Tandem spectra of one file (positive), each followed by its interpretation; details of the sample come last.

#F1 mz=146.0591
(146.0586, 841) C9H8NO+ (precursor)
(143.0675, 69)
(132.0578, 47)
(130.9753, 95)
(130.0748, 116)
(129.0692, 144)
(128.0958, 40)
(128.0488, 21)
(127.0198, 39)
(119.0855, 114)
(119.0675, 147)
(118.1526, 25)
(118.0870, 31)
(118.0641, 999) C8H8N+ loss of CO
(117.0687, 220)
(105.0675, 79)
(102.9454, 55)
(100.0735, 58)
Interpretation: The ion is C9H8NO+. Confidence 0.93. Eluted at 233 s. Energy setting: 9.

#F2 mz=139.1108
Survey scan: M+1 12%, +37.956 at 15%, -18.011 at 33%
(139.1104, 999) C9H15O+ (precursor)
(127.9676, 25)
(126.0449, 32)
(123.0757, 31)
(122.1043, 58)
(122.0461, 18)
(121.1005, 429) C9H13+ loss of H2O
(121.0389, 29)
(120.0415, 42)
(119.0857, 7)
(112.9974, 8)
(111.0993, 42)
(111.0439, 31)
(110.0732, 52)
(109.0631, 27) C7H9O+ loss of C2H6
(105.0683, 34) C8H9+ loss of CH6O
(100.0742, 196)
Interpretation: The ion is C9H15O+. Confidence 0.96. Eluted at 249 s. Energy setting: 9.
Structure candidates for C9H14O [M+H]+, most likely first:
  CC(=O)C1CC=C(C)CC1 (0.11)
  1-(2,5-dimethylcyclopenten-1-yl)ethanone, CC(=O)C1=C(C)CCC1C (0.03)
  none of these (0.86)

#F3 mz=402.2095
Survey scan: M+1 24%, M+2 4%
(402.2073, 10) C19H32NO8+ (precursor)
(343.1747, 11)
(298.8610, 24)
(285.0680, 14)
(272.1078, 11)
(259.1040, 22)
(233.2239, 17)
(228.1237, 85)
(207.0934, 19)
(203.1099, 203)
(202.8305, 15)
(202.1064, 999) C9H16NO4+
(202.0772, 21)
(189.0660, 18)
(184.0803, 20)
(166.1565, 37)
(153.0245, 20)
(146.0491, 50)
(145.0491, 461) C6H9O4+
(139.0882, 17)
(131.0833, 11)
(124.9986, 18)
(123.1165, 327) C9H15+
(121.0631, 35)
(107.0865, 19)
(103.0921, 13)
(102.0906, 175) C5H12NO+
(102.0526, 36)
(101.0206, 38)
Interpretation: Likely formula C19H31NO8 ([M+H]+, ion C19H32NO8+). Likely class: Carboxylic acids and derivatives. Confidence 0.95. Eluted at 253 s. Energy setting: 30.
Structure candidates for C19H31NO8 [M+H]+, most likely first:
  CC1(C)CC(OC(=O)CCC(=O)O)CC(C)(C)N1CCOC(=O)CCC(=O)O (in silico) (0.22)
  none of these (0.78)

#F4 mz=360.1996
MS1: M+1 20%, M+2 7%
(360.2000, 26) C17H30NO7+ (precursor)
(184.1655, 11)
(140.1417, 11)
(128.1062, 62) C7H14NO+
(123.1160, 165) C9H15+
(103.0953, 29)
(102.0908, 999) C5H12NO+
(101.0233, 25)
Interpretation: The ion is C17H30NO7+. Confidence 0.97. Eluted at 254 s. Energy setting: 26.

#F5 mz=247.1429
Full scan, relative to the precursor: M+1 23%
(189.0721, 62)
(188.0694, 922) C11H10NO2+ loss of C3H9N
(182.0968, 12)
(170.0590, 72) C11H8NO+ loss of C3H11NO
(160.0739, 19)
(159.0900, 11)
(147.0621, 68)
(146.0587, 999) C9H8NO+
(145.0829, 25)
(144.0802, 153) C10H10N+
(144.0443, 15)
(143.0715, 28)
(142.0629, 27)
(132.0819, 13)
(127.0525, 17)
(119.0668, 17)
(118.0637, 145) C8H8N+
(117.0686, 12)
Interpretation: The ion is C14H19N2O2+. Likely class: Carboxylic acids and derivatives. Confidence 1.00. Eluted at 185 s. Energy setting: 17.

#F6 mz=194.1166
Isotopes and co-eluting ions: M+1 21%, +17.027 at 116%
(194.1161, 999) C11H16NO2+ (precursor)
(177.1629, 13)
(177.0517, 62)
(168.0799, 10)
(165.0834, 33)
(163.0712, 57)
(158.9919, 33)
(153.1000, 52)
(149.0571, 25)
(149.0198, 44)
(147.0395, 29)
(141.0461, 16)
(140.0475, 21)
(139.0693, 44)
(138.0645, 575)
(137.0504, 22)
(136.9933, 28)
(136.9691, 54)
(136.0456, 159)
(135.0432, 954) C8H7O2+ loss of C3H9N
(131.0862, 49)
(131.0518, 51)
(123.1251, 16)
(123.0787, 26)
(123.0401, 21)
(121.0642, 41) C8H9O+ loss of C3H7NO
(121.0360, 20)
(118.9945, 13)
(117.9942, 25)
(116.9939, 29)
(110.0706, 151)
(109.1000, 14)
(109.0387, 56)
(108.0510, 89)
(107.0473, 90)
(105.0282, 22)
Interpretation: The ion is C11H16NO2+. Confidence 0.91. Eluted at 254 s. Energy setting: 13.

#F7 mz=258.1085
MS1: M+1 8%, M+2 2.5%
(258.1102, 49) C8H21NO6P+ (precursor)
(240.0979, 11) C8H19NO5P+ loss of H2O
(198.9998, 17)
(184.0719, 92) C5H15NO4P+ loss of C3H6O2
(180.9879, 16)
(166.0630, 25)
(140.9590, 12)
(140.1429, 21)
(124.9986, 225) C2H6O4P+
(124.1184, 11)
(123.1160, 120)
(123.0550, 12)
(105.1078, 37)
(104.1064, 999) C5H14NO+
Interpretation: [M+H]+ of Glycero-3-phosphocholine (C8H20NO6P); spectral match. C[N+](C)(C)CCOP(=O)([O-])OCC(O)CO. Class: Glycerophospholipids. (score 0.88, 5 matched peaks). Eluted at 123 s. Energy setting: 18.

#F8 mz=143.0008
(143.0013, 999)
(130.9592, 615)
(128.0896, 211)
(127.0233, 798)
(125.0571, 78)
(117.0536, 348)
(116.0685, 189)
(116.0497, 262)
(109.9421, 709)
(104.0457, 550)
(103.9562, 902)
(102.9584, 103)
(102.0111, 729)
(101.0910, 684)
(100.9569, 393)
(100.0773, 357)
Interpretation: No annotation. Eluted at 89 s. Energy setting: 9.

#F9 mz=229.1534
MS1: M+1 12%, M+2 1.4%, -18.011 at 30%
(229.1536, 999) C11H21N2O3+ (precursor)
(201.1581, 17) C10H21N2O2+ loss of CO
(181.0968, 11) C9H13N2O2+ loss of C2H8O
(170.0782, 28)
(169.0803, 6)
(155.1036, 11)
(153.0891, 13) C9H13O2+ loss of C2H8N2O
(143.0865, 24)
(142.0854, 251) C7H12NO2+ loss of C4H9NO
(136.0452, 14)
(131.0513, 11)
(130.0056, 5)
(126.0912, 16) C7H12NO+
(125.0960, 5)
(124.0757, 64) C7H10NO+
(115.0951, 11)
(115.0576, 6)
(114.0906, 29) C6H12NO+
(114.0538, 56) C5H8NO2+
(107.0835, 15)
Interpretation: The ion is C11H21N2O3+. Confidence 0.99. Eluted at 262 s. Energy setting: 16.
Structure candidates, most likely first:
  Tmap, CC(C(=O)N1CCCC1C(=O)[O-])[N+](C)(C)C as [M]+ (0.53)
  C[N+](C)(C)CCC(=O)N1CCCC1C(=O)O as [M]+ (in silico) (0.03)
  none of these (0.44)

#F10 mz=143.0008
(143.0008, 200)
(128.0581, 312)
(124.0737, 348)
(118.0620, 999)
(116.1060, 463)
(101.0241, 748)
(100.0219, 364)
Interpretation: Unknown. Eluted at 169 s. Energy setting: 9.

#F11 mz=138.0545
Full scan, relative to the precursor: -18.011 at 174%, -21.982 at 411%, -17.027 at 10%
(138.0542, 445) C7H8NO2+ (precursor)
(121.0470, 87)
(120.0436, 999) C7H6NO+ loss of H2O
Interpretation: The ion is C7H8NO2+. Confidence 1.00. Eluted at 95 s. Energy setting: 9.

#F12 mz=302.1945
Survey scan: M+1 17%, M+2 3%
(302.1949, 148) C15H28NO5+ (precursor)
(246.1304, 16)
(241.1402, 24)
(239.1809, 18)
(226.1424, 10)
(222.9850, 10)
(198.0981, 11)
(186.8264, 24)
(185.8804, 28)
(184.1686, 28)
(169.0763, 15)
(160.0791, 12)
(128.1060, 63) C7H14NO+
(124.1187, 10)
(123.1152, 337) C9H15+
(114.0778, 13)
(104.0917, 13)
(103.0954, 13)
(102.0908, 999) C5H12NO+
(101.0211, 24)
Interpretation: Likely formula C15H27NO5 ([M+H]+, ion C15H28NO5+). Confidence 0.97. Eluted at 214 s. Energy setting: 22.
Structure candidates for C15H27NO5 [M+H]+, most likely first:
  CC1(C)CC(OC(=O)CCC(=O)O)CC(C)(C)N1CCO (0.58)
  CC1(C)CC(O)CC(C)(C)N1CCOC(=O)CCC(=O)O (0.05)
  CCON1C(C)(C)CC(OC(=O)CCC(=O)O)CC1(C)C (0.04)
  CC(O)N1C(C)(C)CC(OC(=O)CCC(=O)O)CC1(C)C (0.03)
  none of these (0.30)

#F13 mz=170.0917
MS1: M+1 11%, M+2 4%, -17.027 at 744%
(170.0912, 428) C7H12N3O2+ (precursor)
(153.0973, 22)
(151.0830, 28)
(143.0842, 23)
(142.0613, 63)
(140.1417, 26)
(127.0477, 20)
(126.1030, 33)
(125.0823, 34)
(125.0726, 45)
(124.0862, 999) C6H10N3+ loss of CH2O2
(123.0787, 26)
(120.0425, 41)
(117.0692, 24)
(116.0497, 24)
(115.0539, 44)
(111.0449, 39)
(110.0925, 44)
(109.0756, 65) C6H9N2+ loss of CH3NO2
(109.0634, 24)
(100.0750, 108) C5H10NO+ loss of C2H2N2O
Interpretation: The ion is C7H12N3O2+. This ion alone may not settle the call. Confidence 0.95. Eluted at 96 s. Energy setting: 11.

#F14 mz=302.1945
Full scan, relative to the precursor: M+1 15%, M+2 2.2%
(302.1954, 88) C15H28NO5+ (precursor)
(185.1688, 12)
(128.1070, 15)
(124.1191, 15)
(123.1164, 257) C9H15+
(119.0821, 11)
(113.0573, 12)
(103.0928, 26)
(102.0909, 999) C5H12NO+
Interpretation: Likely formula C15H27NO5 ([M+H]+, ion C15H28NO5+). Confidence 0.99. Eluted at 182 s. Energy setting: 22.
Structure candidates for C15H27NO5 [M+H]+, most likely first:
  CC1(C)CC(OC(=O)CCC(=O)O)CC(C)(C)N1CCO (0.59)
  CC1(C)CC(O)CC(C)(C)N1CCOC(=O)CCC(=O)O (0.05)
  CCON1C(C)(C)CC(OC(=O)CCC(=O)O)CC1(C)C (0.04)
  CC(O)N1C(C)(C)CC(OC(=O)CCC(=O)O)CC1(C)C (0.03)
  none of these (0.29)

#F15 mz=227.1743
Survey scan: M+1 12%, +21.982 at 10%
(227.1740, 999) C12H23N2O2+ (precursor)
(212.0798, 17)
(210.1669, 17)
(209.1640, 167) C12H21N2O+ loss of H2O
(192.1355, 7)
(185.0076, 7)
(162.0896, 9)
(149.9081, 8)
(149.0067, 12)
(148.0844, 5)
(142.0819, 6)
(124.0116, 5)
(116.0943, 6)
(115.0950, 7)
(115.0734, 17)
(114.0906, 317) C6H12NO+
(114.0552, 7)
(113.1075, 57) C6H13N2+
(112.0480, 7)
(105.0319, 9)
Interpretation: The ion is C12H23N2O2+. Confidence 0.99. Eluted at 252 s. Energy setting: 16.

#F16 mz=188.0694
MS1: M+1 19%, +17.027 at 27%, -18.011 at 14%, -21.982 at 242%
(188.0692, 278) C11H10NO2+ (precursor)
(171.1481, 68)
(171.0605, 39)
(170.0576, 273)
(169.0785, 28)
(161.0658, 56)
(148.9442, 39)
(147.9476, 45)
(147.0607, 50)
(146.0585, 999) C9H8NO+ loss of C2H2O
(145.0824, 79)
(144.0806, 277) C10H10N+ loss of CO2
(143.0703, 63)
(142.0836, 62)
(142.0649, 84) C10H8N+ loss of CH2O2
(134.9668, 36)
(132.9715, 60)
(131.0321, 40)
(130.9795, 99)
(130.9321, 53)
(130.0643, 215) C9H8N+ loss of C2H2O2
(130.0481, 42)
(129.9931, 192)
(129.0190, 99)
(128.9854, 26)
(128.9628, 104)
(128.0690, 113)
(126.0538, 27)
(126.0365, 26)
(119.0663, 138)
(118.0651, 305) C8H8N+ loss of C3H2O2
(115.0543, 90) C9H7+ loss of C2H3NO2
(114.0921, 44)
(113.9804, 28)
(100.9674, 61)
(100.0740, 56)
Interpretation: The ion is C11H10NO2+. Confidence 0.99. Eluted at 99 s. Energy setting: 13.

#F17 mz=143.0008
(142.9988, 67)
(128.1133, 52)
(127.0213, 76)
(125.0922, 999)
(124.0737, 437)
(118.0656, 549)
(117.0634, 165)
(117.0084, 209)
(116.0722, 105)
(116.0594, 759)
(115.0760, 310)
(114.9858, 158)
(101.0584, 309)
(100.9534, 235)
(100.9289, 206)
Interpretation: No confident match or formula. Eluted at 129 s. Energy setting: 9.

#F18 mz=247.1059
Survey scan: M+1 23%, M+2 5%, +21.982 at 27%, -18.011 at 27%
(231.1703, 17)
(229.0941, 22)
(211.0817, 16)
(207.1335, 21)
(206.1006, 25)
(205.0958, 37) C11H13N2O2+ loss of C2H2O
(201.1010, 259) C12H13N2O+ loss of CH2O2
(189.0731, 93)
(189.0418, 53)
(188.0696, 678) C11H10NO2+ (*C(Cc1c[nH]c2ccccc12)C(=O)O)
(187.0875, 47)
(184.0754, 42) C12H10NO+ loss of CH5NO2
(183.0894, 36) C12H11N2+ loss of CH2O2 + H2O
(170.0588, 134) C11H8NO+ loss of C2H7NO2
(169.0736, 26)
(160.0923, 31)
(160.0753, 64) C10H10NO+ loss of C3H5NO2
(159.0901, 999) C10H11N2+ tryptophan immonium
(156.1025, 16)
(146.0587, 263) C9H8NO+
(144.0791, 57) C10H10N+
(143.0675, 26)
(142.0622, 41)
(136.0457, 23)
(133.0438, 18)
(132.9762, 43)
(132.0798, 211) C9H10N+ (*Cc1c[nH]c2ccccc12)
(131.0670, 30)
(130.9791, 15)
(130.1752, 15)
(130.0643, 306) C9H8N+ indolylmethyl (quinolinium)
(118.0845, 28)
(118.0644, 54) C8H8N+ (*c1c[nH]c2ccccc12)
(117.0561, 21)
(114.0519, 23)
(107.0469, 18)
Interpretation: Putatively N-Acetyltryptophan (C13H14N2O3, [M+H]+): c1[nH]c2ccccc2c1CC(NC(C)=O)C(=O)O. Compound class: Organic acids and derivatives / Carboxylic acids and derivatives. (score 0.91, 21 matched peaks). Eluted at 94 s. Energy setting: 17.3.

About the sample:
Species: Homo sapiens
Mass spectrometer: Agilent 6550 QTOF
Method: RPLC positive mode
Material: follicular fluid
Sample: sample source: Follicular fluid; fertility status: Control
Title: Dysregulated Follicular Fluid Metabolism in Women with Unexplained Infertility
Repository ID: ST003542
